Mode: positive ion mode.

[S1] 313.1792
> 25 % at m/z 207.1168 [C16H15+ loss of C4H10O3]; 267.1753 [C19H23O+ loss of CH2O2]; 295.1680 [C20H23O2+ loss of H2O]; 313.1794 [precursor].
≤ 25 % at m/z 95.0857 [C7H11+]; 105.0689 [C8H9+]; 119.0847 [C9H11+ loss of C11H14O3]; 121.0647 [C8H9O+ loss of C12H16O2]; 123.0805 [C8H11O+ loss of C12H14O2]; 133.0975; 143.0854 [C11H11+ loss of C9H14O3]; 147.0789 [C10H11O+ loss of C10H14O2]; 155.0875; 157.0999 [C12H13+ loss of C8H12O3]; 159.0813 [C11H11O+ loss of C9H14O2]; 163.1100 [C11H15O+ loss of C9H10O2]; 168.0923; 169.0992 [C13H13+ loss of C7H12O3]; 171.0795 [C12H11O+ loss of C8H14O2]; 171.1205; 173.0958 [C12H13O+ loss of C8H12O2]; 181.1063; 189.1271 [C13H17O+ loss of C7H8O2]; 192.0926; 193.1007 [C15H13+ loss of C5H12O3]; 195.1163 [C15H15+ loss of C5H10O3]; 197.1346; 199.1182; 209.0970 [C15H13O+ loss of C5H12O2]; 211.1101 [C15H15O+ loss of C5H10O2]; 225.1259 [C16H17O+ loss of C4H8O2]; 234.1391; 235.1143; 239.1797 [C18H23+ loss of C2H2O3]; 277.1544; 285.1753.
Annotation: Composition C20H25O3+; not identified further. Retention time: 7.8 min.

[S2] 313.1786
> 25 % at m/z 81.0709 [C6H9+]; 95.0897; 123.0792 [C8H11O+ loss of C12H14O2]; 129.0697 [C10H9+ loss of C10H16O3]; 135.0840; 135.1216; 147.0761; 155.0856 [C12H11+ loss of C8H14O3]; 171.0815 [C12H11O+ loss of C8H14O2]; 183.1187; 197.1323 [C15H17+ loss of C5H8O3]; 199.1115 [C14H15O+ loss of C6H10O2]; 207.1176 [C16H15+ loss of C4H10O3]; 217.1225 [C14H17O2+ loss of C6H8O]; 225.1276 [C16H17O+ loss of C4H8O2]; 227.1427 [C16H19O+ loss of C4H6O2]; 239.1818; 247.1139 [C18H15O+ loss of C2H10O2]; 267.1698; 295.1678 [C20H23O2+ loss of H2O]; 313.1776 [precursor].
≤ 25 % at m/z 93.0709 [C7H9+]; 105.0779; 109.0662 [C7H9O+]; 123.0440 [C7H7O2+ loss of C13H18O]; 143.0877; 154.0717; 169.1034; 171.1169 [C13H15+ loss of C7H10O3]; 185.0602 [C12H9O2+ loss of C8H16O]; 192.0920; 210.1035; 211.1066; 221.1297 [C17H17+ loss of C3H8O3]; 229.1178; 243.1779.
Annotation: Composition C20H25O3+; not identified further. Retention time: 8.1 min.

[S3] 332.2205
> 25 % at m/z 149.0610 [C9H9O2+ loss of C11H21NO]; 177.0564; 287.2017 [C19H27O2+ loss of CH3NO]; 315.1914 [C20H27O3+ loss of NH3].
≤ 25 % at m/z 121.0982; 131.0876; 135.1161 [C10H15+ loss of C10H15NO3]; 137.1311 [C10H17+ loss of C10H13NO3]; 148.0690; 149.1960; 150.9881; 161.0582 [C10H9O2+ loss of C10H21NO]; 162.0864; 163.0762 [C10H11O2+ loss of C10H19NO]; 171.0811 [C12H11O+ loss of C8H19NO2]; 171.1175 [C13H15+ loss of C7H15NO3]; 176.0648; 178.0885; 179.1246; 187.1161; 188.0663; 190.0836; 191.0660; 194.0773; 205.1286; 227.1782 [C17H23+ loss of C3H7NO3]; 233.1161 [C14H17O3+ loss of C6H13N]; 240.2600; 241.1698; 247.1272; 286.2178 [C19H28NO+ loss of CH2O2]; 297.1699; 298.0753; 314.1845; 314.2179; 332.2184 [precursor].
Annotation: Composition C20H30NO3+; not identified further. Retention time: 8.2 min.

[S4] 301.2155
> 25 % at m/z 163.0746 [C10H11O2+ loss of C10H18]; 301.2147 [precursor].
≤ 25 % at m/z 79.0562; 95.0850 [C7H11+]; 107.0497; 107.0850 [C8H11+ loss of C12H18O2]; 109.1016 [C8H13+ loss of C12H16O2]; 117.0690 [C9H9+ loss of C11H20O2]; 119.0840 [C9H11+ loss of C11H18O2]; 125.1311 [C9H17+ loss of C11H12O2]; 131.0879; 133.0997 [C10H13+ loss of C10H16O2]; 135.0782; 137.0590; 137.1329 [C10H17+ loss of C10H12O2]; 145.0646 [C10H9O+ loss of C10H20O]; 149.1323 [C11H17+ loss of C9H12O2]; 151.0762 [C9H11O2+ loss of C11H18]; 159.1173; 161.0955 [C11H13O+ loss of C9H16O]; 164.0788; 173.1314 [C13H17+ loss of C7H12O2]; 177.0899 [C11H13O2+ loss of C9H16]; 179.1030; 185.0995; 185.1390; 187.1115 [C13H15O+ loss of C7H14O]; 191.1096; 199.1464; 203.1051 [C13H15O2+ loss of C7H14]; 205.1160; 205.1221 [C13H17O2+ loss of C7H12]; 217.1199 [C14H17O2+ loss of C6H12]; 219.1311; 255.2096 [C19H27+ loss of CH2O2]; 283.2070 [C20H27O+ loss of H2O].
Annotation: Tentative composition C20H29O2+. Retention time: 9.1 min.

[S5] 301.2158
> 25 % at m/z 163.0749 [C10H11O2+ loss of C10H18]; 301.2155 [precursor].
≤ 25 % at m/z 91.0543 [C7H7+]; 95.0848 [C7H11+]; 109.1006 [C8H13+ loss of C12H16O2]; 117.0690 [C9H9+ loss of C11H20O2]; 119.0846 [C9H11+ loss of C11H18O2]; 125.1320 [C9H17+ loss of C11H12O2]; 131.0871 [C10H11+ loss of C10H18O2]; 135.0798 [C9H11O+ loss of C11H18O]; 137.0624; 137.1320 [C10H17+ loss of C10H12O2]; 145.0636 [C10H9O+ loss of C10H20O]; 145.0998 [C11H13+ loss of C9H16O2]; 149.1324 [C11H17+ loss of C9H12O2]; 157.0998 [C12H13+ loss of C8H16O2]; 159.0772; 159.1149 [C12H15+ loss of C8H14O2]; 161.0965 [C11H13O+ loss of C9H16O]; 165.0907; 173.0951 [C12H13O+ loss of C8H16O]; 173.1315 [C13H17+ loss of C7H12O2]; 177.0900 [C11H13O2+ loss of C9H16]; 179.1061; 185.1317 [C14H17+ loss of C6H12O2]; 187.1103 [C13H15O+ loss of C7H14O]; 191.1070 [C12H15O2+ loss of C8H14]; 199.1477 [C15H19+ loss of C5H10O2]; 201.1256 [C14H17O+ loss of C6H12O]; 203.1052 [C13H15O2+ loss of C7H14]; 205.1207 [C13H17O2+ loss of C7H12]; 217.1232 [C14H17O2+ loss of C6H12]; 219.1376 [C14H19O2+ loss of C6H10]; 245.1510; 255.2099 [C19H27+ loss of CH2O2]; 283.2042 [C20H27O+ loss of H2O].
Annotation: Tentative composition C20H29O2+. Retention time: 9.1 min.

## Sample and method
Organism or sample type: Euphorbia abdelkuri
Acquired on: Maxis II q-TOF
Preparation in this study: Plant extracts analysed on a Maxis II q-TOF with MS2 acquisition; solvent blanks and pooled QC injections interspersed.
Title: Various plant parts
Tags: Euphorbia, LC-MS
Accession: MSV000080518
